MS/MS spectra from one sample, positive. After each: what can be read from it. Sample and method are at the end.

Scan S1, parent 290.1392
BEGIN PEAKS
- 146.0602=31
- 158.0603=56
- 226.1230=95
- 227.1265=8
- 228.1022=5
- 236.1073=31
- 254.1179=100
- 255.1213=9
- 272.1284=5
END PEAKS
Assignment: Likely formula C16H19NO4 ([M+H]+, ion C16H20NO4+). Estimated probability 0.91. tR 3.4 min.
Annotated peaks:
  272.1284: C16H18NO3+ (H2O lost)
  254.1179: C16H16NO2+ (2 H2O lost)
  236.1073: C16H14NO+ (3 H2O lost)
  228.1022: C14H14NO2+ (C2H6O2 lost)
  226.1230: C15H16NO+ (CH2O2 + H2O lost)
  158.0603: C10H8NO+
  146.0602: C9H8NO+

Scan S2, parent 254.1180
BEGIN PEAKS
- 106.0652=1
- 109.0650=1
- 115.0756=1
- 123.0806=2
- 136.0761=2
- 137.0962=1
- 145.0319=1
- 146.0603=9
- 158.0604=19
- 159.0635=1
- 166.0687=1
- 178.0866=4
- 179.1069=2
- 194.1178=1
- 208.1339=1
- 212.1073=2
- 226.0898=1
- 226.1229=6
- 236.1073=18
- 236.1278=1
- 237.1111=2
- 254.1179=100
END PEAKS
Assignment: Ion formula C16H16NO2+; adduct and structure open. Estimated probability 0.94. tR 3.5 min.
Annotated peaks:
  254.1179: C16H16NO2+ (precursor)
  236.1073: C16H14NO+ (H2O lost)
  226.1229: C15H16NO+ (CO lost)
  212.1073: C14H14NO+ (C2H2O lost)
  178.0866: C10H12NO2+ (C6H4 lost)
  158.0604: C10H8NO+ (C6H8O lost)
  146.0603: C9H8NO+
  136.0761: C8H10NO+
  123.0806: C8H11O+
  115.0756: C6H11O2+
  109.0650: C7H9O+
  106.0652: C7H8N+

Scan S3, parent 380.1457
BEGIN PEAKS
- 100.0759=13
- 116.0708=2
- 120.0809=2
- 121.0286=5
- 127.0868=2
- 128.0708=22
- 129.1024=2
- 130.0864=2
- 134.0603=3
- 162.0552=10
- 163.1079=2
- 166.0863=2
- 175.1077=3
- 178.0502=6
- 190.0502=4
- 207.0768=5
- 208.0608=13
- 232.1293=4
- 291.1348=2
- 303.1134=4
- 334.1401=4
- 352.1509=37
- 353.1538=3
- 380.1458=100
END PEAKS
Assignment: Likely formula C17H21N3O7 ([M+H]+, ion C17H22N3O7+). Estimated probability 0.88. tR 3.4 min.
Ranked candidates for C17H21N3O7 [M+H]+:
  O=CN(O)CCCCC(NC(=O)C1COC(c2ccccc2O)=N1)C(=O)O (in silico), p=10%
  not listed, p=90%
Annotated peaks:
  380.1458: C17H22N3O7+ (precursor)
  352.1509: C16H22N3O6+ (CO lost)
  334.1401: C16H20N3O5+ (CH2O2 lost)
  291.1348: C15H19N2O4+ (C2H3NO3 lost)
  232.1293: C9H18N3O4+
  208.0608: C10H10NO4+
  207.0768: C10H11N2O3+
  190.0502: C10H8NO3+
  178.0502: C9H8NO3+
  175.1077: C7H15N2O3+
  166.0863: C9H12NO2+
  163.1079: C6H15N2O3+
  162.0552: C9H8NO2+
  134.0603: C8H8NO+
  130.0864: C6H12NO2+
  129.1024: C6H13N2O+
  128.0708: C6H10NO2+
  127.0868: C6H11N2O+
  121.0286: C7H5O2+
  120.0809: C8H10N+
  116.0708: C5H10NO2+
  100.0759: C5H10NO+

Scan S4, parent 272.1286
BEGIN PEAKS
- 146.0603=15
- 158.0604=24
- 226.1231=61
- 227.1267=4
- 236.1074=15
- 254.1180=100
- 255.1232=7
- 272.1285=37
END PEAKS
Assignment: Likely formula C16H17NO3 ([M+H]+, ion C16H18NO3+). Estimated probability 0.94. tR 3.4 min.
Annotated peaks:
  272.1285: C16H18NO3+ (precursor)
  254.1180: C16H16NO2+ (H2O lost)
  236.1074: C16H14NO+ (2 H2O lost)
  226.1231: C15H16NO+ (CH2O2 lost)
  158.0604: C10H8NO+
  146.0603: C9H8NO+

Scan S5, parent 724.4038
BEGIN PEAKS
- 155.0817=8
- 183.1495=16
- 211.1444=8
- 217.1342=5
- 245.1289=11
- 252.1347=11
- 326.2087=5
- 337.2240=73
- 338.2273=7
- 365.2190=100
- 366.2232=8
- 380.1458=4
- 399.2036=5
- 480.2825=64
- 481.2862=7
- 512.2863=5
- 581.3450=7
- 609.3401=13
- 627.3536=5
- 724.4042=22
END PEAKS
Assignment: Likely formula C37H53N7O8 ([M+H]+, ion C37H54N7O8+). Likely class: Polypeptides. Estimated probability 0.98. tR 3.6 min.
Ranked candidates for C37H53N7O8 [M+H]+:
  CCC(C)C(NC(=O)C1CCCN1C(=O)CNC(=O)C1CCCN1C(=O)C(Cc1ccccc1)NC(=O)C1CCCN1)C(=O)N1CCCC1C(=O)O (in silico), p=15%
  CC(C)CC(NC(=O)C1CCCN1C(=O)CNC(=O)C1CCCN1C(=O)C(Cc1ccccc1)NC(=O)C1CCCN1)C(=O)N1CCCC1C(=O)O (in silico), p=3%
  not listed, p=82%
Annotated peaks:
  724.4042: C37H54N7O8+ (precursor)
  512.2863: C27H38N5O5+
  480.2825: C23H38N5O6+
  399.2036: C21H27N4O4+
  252.1347: C12H18N3O3+
  245.1289: C14H17N2O2+
  217.1342: C13H17N2O+
  211.1444: C11H19N2O2+
  183.1495: C10H19N2O+
  155.0817: C7H11N2O2+

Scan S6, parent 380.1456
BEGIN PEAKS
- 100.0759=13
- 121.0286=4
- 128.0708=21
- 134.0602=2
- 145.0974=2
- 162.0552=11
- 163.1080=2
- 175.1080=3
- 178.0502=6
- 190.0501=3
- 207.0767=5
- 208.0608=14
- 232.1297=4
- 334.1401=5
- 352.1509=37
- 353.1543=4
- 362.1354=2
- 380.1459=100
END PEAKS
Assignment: Likely formula C17H21N3O7 ([M+H]+, ion C17H22N3O7+). Estimated probability 0.88. tR 3.5 min.
Ranked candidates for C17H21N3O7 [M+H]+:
  O=CN(O)CCCCC(NC(=O)C1COC(c2ccccc2O)=N1)C(=O)O (in silico), p=10%
  not listed, p=90%
Annotated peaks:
  380.1459: C17H22N3O7+ (precursor)
  362.1354: C17H20N3O6+ (H2O lost)
  352.1509: C16H22N3O6+ (CO lost)
  334.1401: C16H20N3O5+ (CH2O2 lost)
  232.1297: C9H18N3O4+
  208.0608: C10H10NO4+
  207.0767: C10H11N2O3+
  190.0501: C10H8NO3+
  178.0502: C9H8NO3+
  175.1080: C7H15N2O3+
  163.1080: C6H15N2O3+
  162.0552: C9H8NO2+
  145.0974: C6H13N2O2+
  134.0602: C8H8NO+
  128.0708: C6H10NO2+
  121.0286: C7H5O2+
  100.0759: C5H10NO+

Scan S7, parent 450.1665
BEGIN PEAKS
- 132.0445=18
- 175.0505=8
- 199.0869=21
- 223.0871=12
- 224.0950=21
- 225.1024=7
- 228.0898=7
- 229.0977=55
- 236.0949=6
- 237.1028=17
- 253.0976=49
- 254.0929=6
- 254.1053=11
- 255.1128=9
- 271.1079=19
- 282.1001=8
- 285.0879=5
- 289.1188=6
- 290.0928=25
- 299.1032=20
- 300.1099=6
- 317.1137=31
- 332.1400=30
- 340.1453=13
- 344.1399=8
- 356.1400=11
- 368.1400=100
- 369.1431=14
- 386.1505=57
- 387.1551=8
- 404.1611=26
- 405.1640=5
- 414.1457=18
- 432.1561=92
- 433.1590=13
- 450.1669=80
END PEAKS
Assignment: Likely formula C24H23N3O6 ([M+H]+, ion C24H24N3O6+). Estimated probability 0.85. tR 4.0 min.
Annotated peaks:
  450.1669: C24H24N3O6+ (precursor)
  432.1561: C24H22N3O5+ (H2O lost)
  414.1457: C24H20N3O4+ (2 H2O lost)
  404.1611: C23H22N3O4+ (CH2O2 lost)
  386.1505: C23H20N3O3+ (CH2O2 + H2O lost)
  368.1400: C23H18N3O2+ (CH6O4 lost)
  356.1400: C22H18N3O2+ (C2H6O4 lost)
  344.1399: C21H18N3O2+
  340.1453: C22H18N3O+
  332.1400: C20H18N3O2+
  317.1137: C16H17N2O5+
  299.1032: C16H15N2O4+
  290.0928: C17H12N3O2+
  289.1188: C15H17N2O4+
  285.0879: C15H13N2O4+
  271.1079: C15H15N2O3+
  255.1128: C15H15N2O2+
  254.1053: C15H14N2O2+•
  254.0929: C14H12N3O2+
  253.0976: C15H13N2O2+
  237.1028: C15H13N2O+
  229.0977: C13H13N2O2+
  225.1024: C14H13N2O+
  224.0950: C14H12N2O+•
  223.0871: C14H11N2O+
  199.0869: C12H11N2O+
  175.0505: C9H7N2O2+
  132.0445: C8H6NO+

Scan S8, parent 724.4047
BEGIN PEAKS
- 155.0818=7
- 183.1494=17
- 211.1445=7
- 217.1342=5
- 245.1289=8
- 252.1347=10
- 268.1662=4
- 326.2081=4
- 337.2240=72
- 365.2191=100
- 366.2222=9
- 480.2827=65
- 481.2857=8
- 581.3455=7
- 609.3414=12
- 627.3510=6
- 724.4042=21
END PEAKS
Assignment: Likely formula C37H53N7O8 ([M+H]+, ion C37H54N7O8+). Likely class: Polypeptides. Estimated probability 0.98. tR 3.6 min.
Ranked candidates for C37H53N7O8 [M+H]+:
  CCC(C)C(NC(=O)C1CCCN1C(=O)CNC(=O)C1CCCN1C(=O)C(Cc1ccccc1)NC(=O)C1CCCN1)C(=O)N1CCCC1C(=O)O (in silico), p=15%
  CC(C)CC(NC(=O)C1CCCN1C(=O)CNC(=O)C1CCCN1C(=O)C(Cc1ccccc1)NC(=O)C1CCCN1)C(=O)N1CCCC1C(=O)O (in silico), p=3%
  not listed, p=82%
Annotated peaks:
  724.4042: C37H54N7O8+ (precursor)
  627.3510: C32H47N6O7+ (C5H7NO lost)
  480.2827: C23H38N5O6+
  365.2191: C18H29N4O4+
  268.1662: C13H22N3O3+
  252.1347: C12H18N3O3+
  245.1289: C14H17N2O2+
  217.1342: C13H17N2O+
  211.1445: C11H19N2O2+
  183.1494: C10H19N2O+
  155.0818: C7H11N2O2+

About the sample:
Source: Streptomyces sp.
Instrument: Q Exactive
Sample metadata: time: 14 days; method: C18 reversed phase, positive mode DDA, Q Exactive; medium: ISP-2 agar; extract: methanol; material: culture extract
Project: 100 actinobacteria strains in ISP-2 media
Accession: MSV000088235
